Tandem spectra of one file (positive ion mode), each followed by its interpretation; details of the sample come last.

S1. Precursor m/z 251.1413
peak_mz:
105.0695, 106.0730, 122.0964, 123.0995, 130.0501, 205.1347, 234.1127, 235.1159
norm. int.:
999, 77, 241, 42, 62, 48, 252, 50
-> C13H19N2O3+; most likely C13H18N2O3 as [M+H]+. No structure assigned. Likely class: Carboxylic acids and derivatives. Retention time: 514 s.
Annotated peaks: 234.1127 C13H16NO3+ loss of NH3; 205.1347 C12H17N2O+ loss of CH2O2; 130.0501 C5H8NO3+; 122.0964 C8H12N+; 105.0695 C8H9+
Candidates for C13H18N2O3 [M+H]+, with the chance of each: 2-amino-5-oxo-5-(2-phenylethylamino)pentanoic acid, NC(CCC(=O)NCCc1ccccc1)C(=O)O (in silico): 0.23; other: 0.77

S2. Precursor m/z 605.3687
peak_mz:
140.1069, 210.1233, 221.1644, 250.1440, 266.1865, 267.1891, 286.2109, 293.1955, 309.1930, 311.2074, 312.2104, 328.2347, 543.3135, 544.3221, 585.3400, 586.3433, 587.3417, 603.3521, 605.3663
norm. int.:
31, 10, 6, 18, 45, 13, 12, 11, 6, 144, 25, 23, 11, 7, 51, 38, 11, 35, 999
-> C30H49N6O7+; most likely C30H48N6O7 as [M+H]+. No structure assigned. Retention time: 577 s.
Annotated peaks: 605.3663 C30H49N6O7+ (precursor); 328.2347 C15H30N5O3+; 293.1955 C14H29O6+; 266.1865 C14H24N3O2+; 250.1440 C14H20NO3+; 210.1233 C10H16N3O2+; 140.1069 C8H14NO+
Candidates for C30H48N6O7 [M+H]+, with the chance of each: Aeruginosin 298A, CC(C)CC(NC(=O)C(O)Cc1ccc(O)cc1)C(=O)N1C(C(=O)NC(CO)CCCNC(=N)N)CC2CCC(O)CC21: 0.45; Aeruginosin BH604, CCC(C)C(NC(=O)C(O)Cc1ccc(O)cc1)C(=O)N1C(C(=O)NC(CO)CCCN=C(N)N)CC2CCC(O)CC21: 0.18; other: 0.37

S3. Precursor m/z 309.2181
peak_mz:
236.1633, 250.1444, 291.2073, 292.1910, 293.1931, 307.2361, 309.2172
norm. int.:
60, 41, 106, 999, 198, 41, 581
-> Ion formula probably C17H29N2O3+. Retention time: 594 s.
Annotated peaks: 309.2172 C17H29N2O3+ (precursor); 292.1910 C17H26NO3+ loss of NH3; 291.2073 C17H27N2O2+ loss of H2O; 250.1444 C14H20NO3+ loss of C3H9N; 236.1633 C14H22NO2+ loss of C3H7NO

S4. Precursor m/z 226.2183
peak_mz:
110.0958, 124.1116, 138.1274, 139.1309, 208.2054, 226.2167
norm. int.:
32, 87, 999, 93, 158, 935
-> Ion formula C14H28NO+; adduct and structure open. Retention time: 624 s.
Annotated peaks: 226.2167 C14H28NO+ (precursor); 208.2054 C14H26N+ loss of H2O; 138.1274 C9H16N+ loss of C5H12O; 124.1116 C8H14N+

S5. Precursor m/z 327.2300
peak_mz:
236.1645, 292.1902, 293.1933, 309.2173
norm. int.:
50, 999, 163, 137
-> Formula only (level 4): C17H30N2O4, [M+H]+. Retention time: 667 s.
Annotated peaks: 309.2173 C17H29N2O3+ loss of H2O; 292.1902 C17H26NO3+ loss of H2O + NH3; 236.1645 C14H22NO2+ loss of C3H9NO2

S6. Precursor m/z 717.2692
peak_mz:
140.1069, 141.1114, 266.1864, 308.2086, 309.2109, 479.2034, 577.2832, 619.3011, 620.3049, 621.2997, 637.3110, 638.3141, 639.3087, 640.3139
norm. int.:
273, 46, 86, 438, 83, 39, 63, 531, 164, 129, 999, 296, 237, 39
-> Unassigned. Retention time: 725 s.

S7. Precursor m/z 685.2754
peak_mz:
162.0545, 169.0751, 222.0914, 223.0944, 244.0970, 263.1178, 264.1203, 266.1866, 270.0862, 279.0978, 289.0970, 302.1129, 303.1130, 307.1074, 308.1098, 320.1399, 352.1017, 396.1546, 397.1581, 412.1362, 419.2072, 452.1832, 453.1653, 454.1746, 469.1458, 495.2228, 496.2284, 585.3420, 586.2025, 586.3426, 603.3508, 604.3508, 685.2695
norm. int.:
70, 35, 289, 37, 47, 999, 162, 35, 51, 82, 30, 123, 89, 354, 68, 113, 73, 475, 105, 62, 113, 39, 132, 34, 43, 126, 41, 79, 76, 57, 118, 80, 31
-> Formula only (level 4): C36H39F3N2O8, [M+H]+. Retention time: 734 s.
Annotated peaks: 685.2695 C36H40F3N2O8+ (precursor); 396.1546 C27H20F2N+; 162.0545 C9H8NO2+

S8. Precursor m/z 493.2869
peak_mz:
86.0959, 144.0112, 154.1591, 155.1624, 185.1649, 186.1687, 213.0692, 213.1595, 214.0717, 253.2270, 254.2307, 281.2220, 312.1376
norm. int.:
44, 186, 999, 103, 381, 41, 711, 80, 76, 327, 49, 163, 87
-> Unassigned. Retention time: 755 s.

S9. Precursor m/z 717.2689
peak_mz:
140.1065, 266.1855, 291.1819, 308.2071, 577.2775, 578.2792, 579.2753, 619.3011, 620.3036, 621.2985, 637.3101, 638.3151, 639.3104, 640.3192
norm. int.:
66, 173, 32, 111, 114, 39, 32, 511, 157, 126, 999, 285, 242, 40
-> Unassigned. Retention time: 777 s.

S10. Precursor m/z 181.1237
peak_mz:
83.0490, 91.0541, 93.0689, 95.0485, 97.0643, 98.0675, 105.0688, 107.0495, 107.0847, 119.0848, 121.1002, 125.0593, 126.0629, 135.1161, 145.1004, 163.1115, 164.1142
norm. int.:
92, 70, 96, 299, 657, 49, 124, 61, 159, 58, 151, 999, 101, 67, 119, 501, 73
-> Ion formula C11H17O2+; adduct and structure open. Retention time: 876 s.
Annotated peaks: 163.1115 C11H15O+ loss of H2O; 145.1004 C11H13+ loss of 2 H2O; 135.1161 C10H15+ loss of CH2O2; 125.0593 C7H9O2+ loss of C4H8; 119.0848 C9H11+ loss of C2H6O2; 107.0847 C8H11+ loss of C3H6O2; 107.0495 C7H7O+ loss of C4H10O; 97.0643 C6H9O+ loss of C5H8O; 95.0485 C6H7O+ loss of C5H10O; 91.0541 C7H7+ loss of C4H10O2; 83.0490 C5H7O+ loss of C6H10O

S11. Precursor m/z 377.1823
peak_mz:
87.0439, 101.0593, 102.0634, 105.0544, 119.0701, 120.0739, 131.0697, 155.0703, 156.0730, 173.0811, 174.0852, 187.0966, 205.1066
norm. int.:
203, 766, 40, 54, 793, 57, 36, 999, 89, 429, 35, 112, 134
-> Ion formula C17H29O9+; adduct and structure open. Retention time: 980 s.
Annotated peaks: 205.1066 C9H17O5+; 187.0966 C9H15O4+; 173.0811 C8H13O4+; 155.0703 C8H11O3+; 119.0701 C5H11O3+; 105.0544 C4H9O3+; 101.0593 C5H9O2+; 87.0439 C4H7O2+

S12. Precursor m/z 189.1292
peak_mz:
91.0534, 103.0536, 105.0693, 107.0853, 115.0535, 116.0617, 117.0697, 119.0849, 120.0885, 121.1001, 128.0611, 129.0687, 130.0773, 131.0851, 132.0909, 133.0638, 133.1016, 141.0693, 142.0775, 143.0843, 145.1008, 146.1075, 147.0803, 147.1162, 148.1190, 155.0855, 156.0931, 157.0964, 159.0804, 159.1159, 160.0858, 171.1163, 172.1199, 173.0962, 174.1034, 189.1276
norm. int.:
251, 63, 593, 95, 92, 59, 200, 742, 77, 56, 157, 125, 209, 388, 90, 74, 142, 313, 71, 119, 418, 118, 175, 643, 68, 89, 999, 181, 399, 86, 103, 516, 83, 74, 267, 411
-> Ion formula C13H17O+; adduct and structure open. Retention time: 994 s.
Annotated peaks: 189.1276 C13H17O+ (precursor); 174.1034 C12H14O+•; 173.0962 C12H13O+ loss of CH4; 171.1163 C13H15+ loss of H2O; 159.1159 C12H15+ loss of CH2O; 159.0804 C11H11O+ loss of C2H6; 156.0931 C12H12+•; 155.0855 C12H11+ loss of CH6O; 147.1162 C11H15+ loss of C2H2O; 147.0803 C10H11O+ loss of C3H6; 145.1008 C11H13+ loss of C2H4O; 141.0693 C11H9+ loss of C2H8O; 133.1016 C10H13+ loss of C3H4O; 131.0851 C10H11+ loss of C3H6O; 130.0773 C10H10+•; 128.0611 C10H8+•; 119.0849 C9H11+ loss of C4H6O; 117.0697 C9H9+ loss of C4H8O; 115.0535 C9H7+ loss of C4H10O; 107.0853 C8H11+ loss of C5H6O; 105.0693 C8H9+ loss of C5H8O; 103.0536 C8H7+ loss of C5H10O; 91.0534 C7H7+ loss of C6H10O

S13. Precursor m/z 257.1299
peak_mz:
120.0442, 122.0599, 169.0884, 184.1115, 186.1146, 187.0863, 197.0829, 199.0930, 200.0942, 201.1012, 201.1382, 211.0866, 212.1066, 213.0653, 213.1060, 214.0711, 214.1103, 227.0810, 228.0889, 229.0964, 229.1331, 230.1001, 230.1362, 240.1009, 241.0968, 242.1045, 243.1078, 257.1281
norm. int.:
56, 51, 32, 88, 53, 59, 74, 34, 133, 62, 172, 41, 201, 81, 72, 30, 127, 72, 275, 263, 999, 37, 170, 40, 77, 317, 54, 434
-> Ion formula C15H17N2O2+; adduct and structure open. Retention time: 1026 s.
Annotated peaks: 257.1281 C15H17N2O2+ (precursor); 242.1045 C14H14N2O2+•; 241.0968 C14H13N2O2+ loss of CH4; 240.1009 C15H14NO2+ loss of NH3; 229.1331 C14H17N2O+ loss of CO; 229.0964 C13H13N2O2+ loss of C2H4; 228.0889 C13H12N2O2+•; 227.0810 C13H11N2O2+ loss of C2H6; 214.1103 C13H14N2O+•; 213.0653 C12H9N2O2+ loss of C3H8; 212.1066 C14H14NO+ loss of CH3NO; 211.0866 C13H11N2O+ loss of C2H6O; 201.1382 C13H17N2+ loss of C2O2; 201.1012 C12H13N2O+ loss of C3H4O; 200.0942 C12H12N2O+•; 187.0863 C11H11N2O+ loss of C4H6O; 184.1115 C13H14N+ loss of C2H3NO2; 122.0599 C7H8NO+; 120.0442 C7H6NO+

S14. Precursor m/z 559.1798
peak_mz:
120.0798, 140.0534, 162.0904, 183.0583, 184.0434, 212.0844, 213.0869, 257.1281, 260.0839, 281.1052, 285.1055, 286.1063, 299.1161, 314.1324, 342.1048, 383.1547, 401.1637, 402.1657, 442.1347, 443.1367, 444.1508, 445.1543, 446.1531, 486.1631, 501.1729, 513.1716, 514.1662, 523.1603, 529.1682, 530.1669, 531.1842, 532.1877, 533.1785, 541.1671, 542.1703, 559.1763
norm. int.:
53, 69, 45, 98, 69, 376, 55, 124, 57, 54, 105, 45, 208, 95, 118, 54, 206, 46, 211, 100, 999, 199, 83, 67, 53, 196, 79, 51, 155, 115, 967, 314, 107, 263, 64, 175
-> C25H31N6O5S2+; most likely C25H30N6O5S2 as [M+H]+. No structure assigned. Retention time: 1027 s.
Annotated peaks: 559.1763 C25H31N6O5S2+ (precursor); 541.1671 C25H29N6O4S2+ loss of H2O; 533.1785 C24H31N5O5S2+•; 531.1842 C24H31N6O4S2+ loss of CO; 529.1682 C24H29N6O4S2+ loss of CH2O; 523.1603 C25H27N6O3S2+ loss of 2 H2O; 513.1716 C24H29N6O3S2+ loss of CH2O2; 501.1729 C23H29N6O3S2+ loss of C2H2O2; 486.1631 C23H28N5O3S2+ loss of C2H3NO2; 299.1161 C12H19N4O3S+; 212.0844 C9H14N3OS+; 184.0434 C8H10NO2S+; 183.0583 C8H11N2OS+; 140.0534 C7H10NS+; 120.0798 C8H10N+

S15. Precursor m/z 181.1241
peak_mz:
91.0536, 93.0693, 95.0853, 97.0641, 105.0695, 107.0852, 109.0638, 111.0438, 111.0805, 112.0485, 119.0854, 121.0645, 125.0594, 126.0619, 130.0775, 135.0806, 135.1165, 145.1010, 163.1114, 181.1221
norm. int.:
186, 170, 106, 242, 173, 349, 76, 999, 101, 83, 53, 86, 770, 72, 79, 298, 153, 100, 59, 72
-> C11H17O2+; most likely C11H16O2 as [M+H]+. No structure assigned. Retention time: 1060 s.
Annotated peaks: 181.1221 C11H17O2+ (precursor); 163.1114 C11H15O+ loss of H2O; 145.1010 C11H13+ loss of 2 H2O; 135.1165 C10H15+ loss of CH2O2; 135.0806 C9H11O+ loss of C2H6O; 125.0594 C7H9O2+ loss of C4H8; 121.0645 C8H9O+ loss of C3H8O; 119.0854 C9H11+ loss of C2H6O2; 111.0805 C7H11O+ loss of C4H6O; 111.0438 C6H7O2+ loss of C5H10; 107.0852 C8H11+ loss of C3H6O2; 105.0695 C8H9+ loss of C3H8O2; 97.0641 C6H9O+ loss of C5H8O; 95.0853 C7H11+ loss of C4H6O2; 93.0693 C7H9+ loss of C4H8O2; 91.0536 C7H7+ loss of C4H10O2

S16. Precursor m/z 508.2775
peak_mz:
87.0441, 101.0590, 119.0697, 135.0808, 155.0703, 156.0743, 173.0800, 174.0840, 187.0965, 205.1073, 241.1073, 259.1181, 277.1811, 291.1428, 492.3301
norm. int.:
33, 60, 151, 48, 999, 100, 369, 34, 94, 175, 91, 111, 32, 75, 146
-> C23H42NO11+; most likely C23H38O11 as [M+NH4]+. No structure assigned. Retention time: 1065 s.
Annotated peaks: 291.1428 C13H23O7+; 259.1181 C12H19O6+; 241.1073 C12H17O5+; 205.1073 C9H17O5+; 187.0965 C9H15O4+; 173.0800 C8H13O4+; 155.0703 C8H11O3+; 135.0808 C9H11O+; 119.0697 C5H11O3+; 101.0590 C5H9O2+

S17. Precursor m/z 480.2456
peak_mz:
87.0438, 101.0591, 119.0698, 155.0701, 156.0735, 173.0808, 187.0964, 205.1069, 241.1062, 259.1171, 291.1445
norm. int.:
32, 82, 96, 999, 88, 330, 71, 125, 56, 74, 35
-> C21H38NO11+; most likely C21H34O11 as [M+NH4]+. No structure assigned. Retention time: 1068 s.
Annotated peaks: 259.1171 C12H19O6+; 241.1062 C12H17O5+; 205.1069 C9H17O5+; 187.0964 C9H15O4+; 173.0808 C8H13O4+; 155.0701 C8H11O3+; 119.0698 C5H11O3+; 101.0591 C5H9O2+
Candidates for C21H34O11 [M+NH4]+, with the chance of each: COC(=O)CC(C)OC(=O)CC(C)OC(=O)CC(C)OC(=O)CC(C)OC(=O)CC(C)O (in silico): 0.13; other: 0.87

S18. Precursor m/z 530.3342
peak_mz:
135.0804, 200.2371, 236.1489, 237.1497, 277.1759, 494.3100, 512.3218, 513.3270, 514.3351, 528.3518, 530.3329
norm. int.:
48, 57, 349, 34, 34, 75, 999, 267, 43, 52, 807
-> Formula C27H47NO9 ([M+H]+), rings plus double bonds: 5. No structure assigned. Retention time: 1081 s.
Annotated peaks: 530.3329 C27H48NO9+ (precursor); 512.3218 C27H46NO8+ loss of H2O; 494.3100 C27H44NO7+ loss of 2 H2O; 236.1489 C10H22NO5+; 200.2371 C13H30N+; 135.0804 C9H11O+

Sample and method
Source given for the study: freshwater phytoplankton environmental sample
Mass spectrometer: impact
Preparation in this study: Freeze-dried plankton biomass (~20 mg) ground and extracted 3x with 75% MeOH, evaporated, dissolved in DMSO (4 mg/mL). UHPLC C18 Kinetex column, water/acetonitrile with 0.1% formic acid, Bruker Impact HD ESI-QTOF MS/MS.
Setting: eutrophic fishpond
Extract: 75% methanol in water
Method: C18 reversed-phase, ESI positive, Bruker Impact HD QTOF
Material: plankton net biomass from pond surface water
Project: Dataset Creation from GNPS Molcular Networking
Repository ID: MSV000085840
